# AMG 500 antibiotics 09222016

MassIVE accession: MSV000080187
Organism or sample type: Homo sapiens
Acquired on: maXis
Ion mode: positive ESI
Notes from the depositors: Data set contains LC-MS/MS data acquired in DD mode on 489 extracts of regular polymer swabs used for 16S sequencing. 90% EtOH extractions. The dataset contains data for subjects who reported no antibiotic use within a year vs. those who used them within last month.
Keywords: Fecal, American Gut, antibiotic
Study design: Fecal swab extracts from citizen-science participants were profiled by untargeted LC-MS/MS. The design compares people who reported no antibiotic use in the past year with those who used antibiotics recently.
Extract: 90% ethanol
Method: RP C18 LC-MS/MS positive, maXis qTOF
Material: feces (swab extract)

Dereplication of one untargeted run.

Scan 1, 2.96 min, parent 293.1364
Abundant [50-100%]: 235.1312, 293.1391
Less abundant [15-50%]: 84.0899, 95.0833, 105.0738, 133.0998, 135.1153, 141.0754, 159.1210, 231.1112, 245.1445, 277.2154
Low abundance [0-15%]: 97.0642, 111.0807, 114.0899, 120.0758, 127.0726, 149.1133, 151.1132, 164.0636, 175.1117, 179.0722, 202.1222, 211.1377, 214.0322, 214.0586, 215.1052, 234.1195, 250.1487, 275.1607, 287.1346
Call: Not annotated.

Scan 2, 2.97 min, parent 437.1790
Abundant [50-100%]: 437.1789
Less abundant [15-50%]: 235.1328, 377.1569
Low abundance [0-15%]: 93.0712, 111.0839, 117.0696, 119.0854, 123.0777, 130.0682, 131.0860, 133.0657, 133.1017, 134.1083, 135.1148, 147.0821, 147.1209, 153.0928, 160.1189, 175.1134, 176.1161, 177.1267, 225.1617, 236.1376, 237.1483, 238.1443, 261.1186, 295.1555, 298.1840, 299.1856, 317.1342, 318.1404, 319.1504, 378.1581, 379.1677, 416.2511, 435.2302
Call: Likely formula C20H30O9 ([M+Na]+, ion C20H30NaO9+). Likely class: Carboxylic acids and derivatives.
Chance of each structure for C20H30O9 [M+Na]+: C=C(CCOC(C)=O)CC1CC(OC(C)=O)C(OC(C)=O)C(CCOC(C)=O)O1 11%; CC(=O)OC(C)CC(CC(CC1CC2CC(CC(=O)O2)O1)OC(C)=O)OC(C)=O (in silico) 9%; CC(=O)OC(C)CC(CC(CC1CC(OC(C)=O)C=CO1)OC(C)=O)OC(C)=O (in silico) 5%; C=CC(CC(COC(C)=O)OC(C)=O)OC(C=C)CC(COC(C)=O)OC(C)=O 4%; something else 71%
Fragment ions: 437.1789 = precursor; 377.1569 = C18H26NaO7+ (loss of C2H4O2); 319.1504 = C16H24NaO5+; 317.1342 = C16H22NaO5+; 299.1856 = C16H27O5+; 295.1555 = C16H23O5+; 237.1483 = C14H21O3+; 235.1328 = C14H19O3+; 177.1267 = C12H17O+; 133.1017 = C10H13+; 131.0860 = C10H11+; 123.0777 = C6H12NaO+; 119.0854 = C9H11+; 117.0696 = C9H9+

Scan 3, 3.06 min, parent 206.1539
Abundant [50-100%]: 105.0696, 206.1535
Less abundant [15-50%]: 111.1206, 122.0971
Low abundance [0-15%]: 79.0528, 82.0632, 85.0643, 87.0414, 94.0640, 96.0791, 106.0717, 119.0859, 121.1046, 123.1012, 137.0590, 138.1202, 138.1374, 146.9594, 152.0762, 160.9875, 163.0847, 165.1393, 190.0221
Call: Likely formula C13H19NO ([M+H]+, ion C13H20NO+).
Chance of each structure for C13H19NO [M+H]+: N-(2-phenylethyl)pentanamide, CCCCC(=O)NCCc1ccccc1 42%; 3-methyl-n-(2-phenylethyl)butanamide, CC(C)CC(=O)NCCc1ccccc1 18%; 2,2-dimethyl-N-(2-phenylethyl)propanamide, CC(C)(C)C(=O)NCCc1ccccc1 3%; something else 37%
Fragment ions: 206.1535 = precursor; 122.0971 = C8H12N+ (loss of C5H8O); 119.0859 = C9H11+ (loss of C4H9NO); 105.0696 = C8H9+; 94.0640 = C6H8N+; 85.0643 = C5H9O+

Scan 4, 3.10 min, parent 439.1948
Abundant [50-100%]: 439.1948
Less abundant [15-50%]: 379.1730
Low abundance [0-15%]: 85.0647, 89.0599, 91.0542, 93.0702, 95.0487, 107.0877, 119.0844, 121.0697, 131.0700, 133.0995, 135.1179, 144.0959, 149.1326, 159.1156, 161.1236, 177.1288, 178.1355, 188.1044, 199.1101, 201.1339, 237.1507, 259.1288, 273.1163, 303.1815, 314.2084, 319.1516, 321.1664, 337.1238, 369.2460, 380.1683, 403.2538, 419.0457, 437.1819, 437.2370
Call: Likely formula C20H32O9 ([M+Na]+, ion C20H32NaO9+).
Chance of each structure for C20H32O9 [M+Na]+: CCCCC(OC(C)=O)C(OC(C)=O)C(OC(C)=O)C(CCCC=O)OC(C)=O 8%; CC(=O)OC(C)CC(CC(CC1CC(OC(C)=O)CCO1)OC(C)=O)OC(C)=O 7%; something else 85%
Fragment ions: 439.1948 = precursor; 379.1730 = C18H28NaO7+ (loss of C2H4O2); 337.1238 = C15H22NaO7+; 321.1664 = C16H26NaO5+; 303.1815 = C15H27O6+; 273.1163 = C9H21O9+; 259.1288 = C14H20NaO3+; 199.1101 = C12H16NaO+; 159.1156 = C12H15+; 149.1326 = C11H17+; 131.0700 = C6H11O3+; 119.0844 = C9H11+; 95.0487 = C6H7O+; 93.0702 = C7H9+; 91.0542 = C7H7+; 89.0599 = C4H9O2+; 85.0647 = C5H9O+

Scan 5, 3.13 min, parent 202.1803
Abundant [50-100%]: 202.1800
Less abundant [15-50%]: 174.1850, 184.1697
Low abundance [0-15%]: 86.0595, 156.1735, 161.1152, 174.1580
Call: Likely formula C11H23NO2 ([M+H]+, ion C11H24NO2+).
Chance of each structure for C11H23NO2 [M+H]+: CCCCCCCCN(C=O)CCO (in silico) 18%; something else 82%
Fragment ions: 202.1800 = precursor; 184.1697 = C11H22NO+ (loss of H2O); 174.1850 = C10H24NO+ (loss of CO); 156.1735 = C10H22N+ (loss of CH2O2); 86.0595 = C4H8NO+

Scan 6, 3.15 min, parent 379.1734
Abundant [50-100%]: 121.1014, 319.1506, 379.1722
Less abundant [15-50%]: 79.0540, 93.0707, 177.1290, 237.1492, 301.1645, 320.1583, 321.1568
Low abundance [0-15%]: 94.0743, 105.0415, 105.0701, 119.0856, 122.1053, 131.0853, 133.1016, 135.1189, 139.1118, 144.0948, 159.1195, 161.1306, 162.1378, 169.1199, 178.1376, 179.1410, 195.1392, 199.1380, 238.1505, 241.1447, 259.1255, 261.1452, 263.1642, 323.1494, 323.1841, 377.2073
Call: Likely formula C18H28O7 ([M+Na]+, ion C18H28NaO7+). Likely class: Carboxylic acids and derivatives.
Fragment ions: 379.1722 = precursor; 323.1494 = C17H23O6+ (loss of CH5NaO); 320.1583 = C16H25NaO5+•; 319.1506 = C16H24NaO5+ (loss of C2H4O2); 301.1645 = C15H25O6+ (loss of C3H3NaO); 263.1642 = C16H23O3+; 261.1452 = C14H22NaO3+; 241.1447 = C13H21O4+; 237.1492 = C14H21O3+; 179.1410 = C10H20NaO+; 169.1199 = C8H18NaO2+; 139.1118 = C9H15O+; 121.1014 = C9H13+; 119.0856 = C9H11+; 105.0701 = C8H9+; 93.0707 = C7H9+; 79.0540 = C6H7+

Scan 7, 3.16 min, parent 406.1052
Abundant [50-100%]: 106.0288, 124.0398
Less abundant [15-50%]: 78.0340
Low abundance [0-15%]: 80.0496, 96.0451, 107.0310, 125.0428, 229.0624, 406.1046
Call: Level 4: C16H18F3N3O4S | [M+H]+.

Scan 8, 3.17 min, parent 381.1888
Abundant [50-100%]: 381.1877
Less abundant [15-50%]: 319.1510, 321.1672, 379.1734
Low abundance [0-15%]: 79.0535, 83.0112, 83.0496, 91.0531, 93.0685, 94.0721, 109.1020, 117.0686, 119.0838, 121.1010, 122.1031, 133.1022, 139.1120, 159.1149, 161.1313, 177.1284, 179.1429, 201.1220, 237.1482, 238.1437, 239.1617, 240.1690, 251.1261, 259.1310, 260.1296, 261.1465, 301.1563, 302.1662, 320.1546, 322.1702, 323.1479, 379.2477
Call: Likely formula C18H30O7 ([M+Na]+, ion C18H30NaO7+).
Chance of each structure for C18H30O7 [M+Na]+: 2-[6-(2,4-diacetyloxybutyl)-3-methyloxan-2-yl]ethyl acetate, CC(=O)OCCC(CC1CCC(C)C(CCOC(C)=O)O1)OC(C)=O 16%; something else 84%
Fragment ions: 381.1877 = precursor; 321.1672 = C16H26NaO5+ (loss of C2H4O2); 319.1510 = C16H24NaO5+ (loss of C2H6O2); 239.1617 = C12H24NaO3+; 237.1482 = C14H21O3+; 179.1429 = C12H19O+; 161.1313 = C12H17+; 121.1010 = C9H13+; 109.1020 = C8H13+; 83.0112 = C2H4NaO2+; 79.0535 = C6H7+

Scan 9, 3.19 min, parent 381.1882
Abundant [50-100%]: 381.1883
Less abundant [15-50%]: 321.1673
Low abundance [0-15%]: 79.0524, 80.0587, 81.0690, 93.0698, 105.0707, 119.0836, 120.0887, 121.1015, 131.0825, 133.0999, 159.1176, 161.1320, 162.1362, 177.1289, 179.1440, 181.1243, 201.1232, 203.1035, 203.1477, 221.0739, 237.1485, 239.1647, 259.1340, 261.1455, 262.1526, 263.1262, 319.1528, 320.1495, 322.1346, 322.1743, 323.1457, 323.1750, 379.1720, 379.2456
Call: Likely formula C18H30O7 ([M+Na]+, ion C18H30NaO7+).
Chance of each structure for C18H30O7 [M+Na]+: 2-[6-(2,4-diacetyloxybutyl)-3-methyloxan-2-yl]ethyl acetate, CC(=O)OCCC(CC1CCC(C)C(CCOC(C)=O)O1)OC(C)=O 16%; something else 84%
Fragment ions: 381.1883 = precursor; 323.1457 = C15H24NaO6+ (loss of C3H6O); 321.1673 = C16H26NaO5+ (loss of C2H4O2); 261.1455 = C14H22NaO3+; 259.1340 = C16H19O3+; 239.1647 = C14H23O3+; 237.1485 = C14H21O3+; 179.1440 = C12H19O+; 161.1320 = C12H17+; 121.1015 = C9H13+; 93.0698 = C7H9+

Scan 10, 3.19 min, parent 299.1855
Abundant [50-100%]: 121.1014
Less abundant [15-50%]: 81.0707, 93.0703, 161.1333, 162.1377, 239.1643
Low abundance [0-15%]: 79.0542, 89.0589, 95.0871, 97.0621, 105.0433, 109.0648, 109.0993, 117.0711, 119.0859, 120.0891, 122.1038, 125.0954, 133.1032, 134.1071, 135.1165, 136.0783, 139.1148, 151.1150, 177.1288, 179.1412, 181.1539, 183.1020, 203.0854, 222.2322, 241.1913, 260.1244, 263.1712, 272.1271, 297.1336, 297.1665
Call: The ion is C16H27O5+.
Fragment ions: 239.1643 = C14H23O3+ (loss of C2H4O2); 183.1020 = C10H15O3+; 161.1333 = C12H17+; 135.1165 = C10H15+; 125.0954 = C8H13O+; 121.1014 = C9H13+; 119.0859 = C9H11+; 109.0648 = C7H9O+; 93.0703 = C7H9+; 89.0589 = C4H9O2+; 81.0707 = C6H9+; 79.0542 = C6H7+

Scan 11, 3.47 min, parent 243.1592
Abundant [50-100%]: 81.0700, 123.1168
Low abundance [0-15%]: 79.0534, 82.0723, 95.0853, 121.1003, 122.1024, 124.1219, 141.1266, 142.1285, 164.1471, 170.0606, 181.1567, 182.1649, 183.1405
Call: Likely formula C13H22O4 ([M+H]+, ion C13H23O4+).
Fragment ions: 123.1168 = C9H15+; 121.1003 = C9H13+; 95.0853 = C7H11+; 81.0700 = C6H9+; 79.0534 = C6H7+

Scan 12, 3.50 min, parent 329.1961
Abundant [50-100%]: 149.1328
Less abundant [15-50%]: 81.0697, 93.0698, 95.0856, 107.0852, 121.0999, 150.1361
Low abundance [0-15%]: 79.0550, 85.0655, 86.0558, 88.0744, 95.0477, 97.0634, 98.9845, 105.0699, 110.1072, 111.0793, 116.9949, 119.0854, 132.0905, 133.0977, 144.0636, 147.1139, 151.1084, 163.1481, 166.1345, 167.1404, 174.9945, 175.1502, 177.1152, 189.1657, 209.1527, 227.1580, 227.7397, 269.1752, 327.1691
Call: Likely formula C17H28O6 ([M+H]+, ion C17H29O6+).
Fragment ions: 269.1752 = C15H25O4+ (loss of C2H4O2); 209.1527 = C13H21O2+; 163.1481 = C12H19+; 149.1328 = C11H17+; 119.0854 = C9H11+; 111.0793 = C7H11O+; 107.0852 = C8H11+; 105.0699 = C8H9+; 95.0856 = C7H11+; 93.0698 = C7H9+; 85.0655 = C5H9O+; 81.0697 = C6H9+; 79.0550 = C6H7+

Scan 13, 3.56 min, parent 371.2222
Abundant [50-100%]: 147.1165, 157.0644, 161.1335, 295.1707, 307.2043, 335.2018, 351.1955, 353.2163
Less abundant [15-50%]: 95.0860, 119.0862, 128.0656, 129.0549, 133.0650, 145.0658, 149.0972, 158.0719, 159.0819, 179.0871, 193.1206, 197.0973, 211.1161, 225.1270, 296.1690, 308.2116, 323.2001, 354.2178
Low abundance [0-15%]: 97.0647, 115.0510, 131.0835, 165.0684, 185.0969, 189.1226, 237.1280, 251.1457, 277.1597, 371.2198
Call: The ion is C23H31O4+.
Fragment ions: 371.2198 = precursor; 335.2018 = C23H27O2+ (loss of 2 H2O); 323.2001 = C22H27O2+ (loss of CH4O2); 308.2116 = C22H28O+•; 307.2043 = C22H27O+ (loss of CH2O2 + H2O); 295.1707 = C20H23O2+ (loss of C3H8O2); 277.1597 = C20H21O+ (loss of C3H10O3); 237.1280 = C17H17O+; 225.1270 = C16H17O+; 185.0969 = C13H13O+; 158.0719 = C11H10O+•; 157.0644 = C11H9O+; 147.1165 = C11H15+; 133.0650 = C9H9O+; 129.0549 = C6H9O3+; 119.0862 = C9H11+; 97.0647 = C6H9O+; 95.0860 = C7H11+

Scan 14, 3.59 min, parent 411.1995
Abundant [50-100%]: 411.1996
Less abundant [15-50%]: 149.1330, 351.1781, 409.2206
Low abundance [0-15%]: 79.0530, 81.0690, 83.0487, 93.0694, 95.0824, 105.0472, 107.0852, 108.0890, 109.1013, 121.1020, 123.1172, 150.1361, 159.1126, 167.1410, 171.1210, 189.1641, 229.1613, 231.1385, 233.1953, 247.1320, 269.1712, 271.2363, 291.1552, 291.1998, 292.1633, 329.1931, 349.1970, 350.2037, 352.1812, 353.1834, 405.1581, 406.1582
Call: Likely formula C19H32O8 ([M+Na]+, ion C19H32NaO8+). Likely class: Carboxylic acids and derivatives.
Fragment ions: 411.1996 = precursor; 351.1781 = C17H28NaO6+ (loss of C2H4O2); 349.1970 = C18H30NaO5+ (loss of CH2O3); 329.1931 = C15H30NaO6+ (loss of C4H2O2); 291.1552 = C15H24NaO4+; 269.1712 = C13H26NaO4+; 167.1410 = C9H20NaO+; 149.1330 = C11H17+; 121.1020 = C9H13+; 109.1013 = C8H13+; 107.0852 = C8H11+; 93.0694 = C7H9+; 81.0690 = C6H9+

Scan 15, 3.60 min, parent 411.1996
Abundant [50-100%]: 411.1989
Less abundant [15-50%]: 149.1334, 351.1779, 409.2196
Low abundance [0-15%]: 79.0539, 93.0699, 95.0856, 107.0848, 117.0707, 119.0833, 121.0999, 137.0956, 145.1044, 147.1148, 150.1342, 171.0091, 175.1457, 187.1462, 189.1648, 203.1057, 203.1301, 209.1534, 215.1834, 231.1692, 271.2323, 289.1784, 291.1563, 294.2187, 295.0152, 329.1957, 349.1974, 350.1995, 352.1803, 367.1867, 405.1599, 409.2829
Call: Likely formula C19H32O8 ([M+Na]+, ion C19H32NaO8+). Likely class: Carboxylic acids and derivatives.
Fragment ions: 411.1989 = precursor; 351.1779 = C17H28NaO6+ (loss of C2H4O2); 349.1974 = C18H30NaO5+ (loss of CH2O3); 329.1957 = C17H29O6+ (loss of C2H3NaO2); 291.1563 = C15H24NaO4+; 203.1057 = C13H15O2+; 117.0707 = C9H9+; 107.0848 = C8H11+; 95.0856 = C7H11+; 93.0699 = C7H9+

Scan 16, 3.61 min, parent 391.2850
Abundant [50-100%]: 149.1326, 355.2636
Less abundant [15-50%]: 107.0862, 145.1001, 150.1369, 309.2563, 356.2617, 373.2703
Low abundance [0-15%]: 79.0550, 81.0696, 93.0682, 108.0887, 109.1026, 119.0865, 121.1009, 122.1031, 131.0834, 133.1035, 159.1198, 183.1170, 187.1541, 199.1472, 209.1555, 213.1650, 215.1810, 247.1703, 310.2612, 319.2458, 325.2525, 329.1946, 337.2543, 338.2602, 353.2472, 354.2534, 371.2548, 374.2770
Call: Likely formula C24H38O4 ([M+H]+, ion C24H39O4+). Likely class: Steroids and steroid derivatives.
Chance of each structure for C24H38O4 [M+H]+: 12-Ketolithocholic acid, CC(CCC(=O)O)C1CCC2C3CCC4CC(O)CCC4(C)C3CC(=O)C12C 20%; 3beta-Hydroxy-11-oxo-5beta-cholan-24-oic Acid, CC(CCC(=O)O)C1CCC2C3CCC4CC(O)CCC4(C)C3C(=O)CC12C 6%; 3a,7k-chenodeoxy-cholic-acid, CC(CCC(=O)O)C1CCC2C3C(=O)CC4CC(O)CCC4(C)C3CCC12C 6%; 7beta-Hydroxy-12-oxo-5beta-cholan-24-oic Acid, CC(CCC(=O)O)C1CCC2C3C(O)CC4CCCCC4(C)C3CC(=O)C12C 3%; something else 65%
Fragment ions: 355.2636 = C24H35O2+ (loss of 2 H2O); 337.2543 = C24H33O+ (loss of 3 H2O); 325.2525 = C23H33O+ (loss of CH6O3); 309.2563 = C23H33+ (loss of CH6O4); 247.1703 = C16H23O2+; 199.1472 = C15H19+; 183.1170 = C14H15+; 149.1326 = C11H17+; 145.1001 = C11H13+; 121.1009 = C9H13+; 107.0862 = C8H11+; 81.0696 = C6H9+; 79.0550 = C6H7+

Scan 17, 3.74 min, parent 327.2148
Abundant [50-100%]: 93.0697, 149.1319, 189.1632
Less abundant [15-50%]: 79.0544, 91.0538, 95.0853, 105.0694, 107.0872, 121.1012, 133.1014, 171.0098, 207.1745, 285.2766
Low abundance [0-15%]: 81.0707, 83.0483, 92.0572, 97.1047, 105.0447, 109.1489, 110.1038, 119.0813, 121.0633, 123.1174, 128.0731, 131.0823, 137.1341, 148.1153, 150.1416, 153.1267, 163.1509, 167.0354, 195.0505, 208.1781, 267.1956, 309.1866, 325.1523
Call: Likely formula C18H30O5 ([M+H]+, ion C18H31O5+).
Fragment ions: 267.1956 = C16H27O3+ (loss of C2H4O2); 207.1745 = C14H23O+; 189.1632 = C14H21+; 153.1267 = C10H17O+; 149.1319 = C11H17+; 133.1014 = C10H13+; 123.1174 = C9H15+; 121.1012 = C9H13+; 105.0694 = C8H9+; 95.0853 = C7H11+; 93.0697 = C7H9+; 91.0538 = C7H7+; 83.0483 = C5H7O+; 81.0707 = C6H9+; 79.0544 = C6H7+

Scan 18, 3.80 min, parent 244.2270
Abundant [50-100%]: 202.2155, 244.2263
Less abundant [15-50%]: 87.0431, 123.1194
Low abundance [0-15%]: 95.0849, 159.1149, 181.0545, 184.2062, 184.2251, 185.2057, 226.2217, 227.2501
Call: Likely formula C14H29NO2 ([M+H]+, ion C14H30NO2+). Likely class: Carboxylic acids and derivatives.
Chance of each structure for C14H29NO2 [M+H]+: CCCCCCCCCCN(CCO)C(C)=O (in silico) 21%; something else 79%
Fragment ions: 244.2263 = precursor; 202.2155 = C12H28NO+ (loss of C2H2O); 184.2062 = C12H26N+ (loss of C2H4O2); 95.0849 = C7H11+; 87.0431 = C4H7O2+
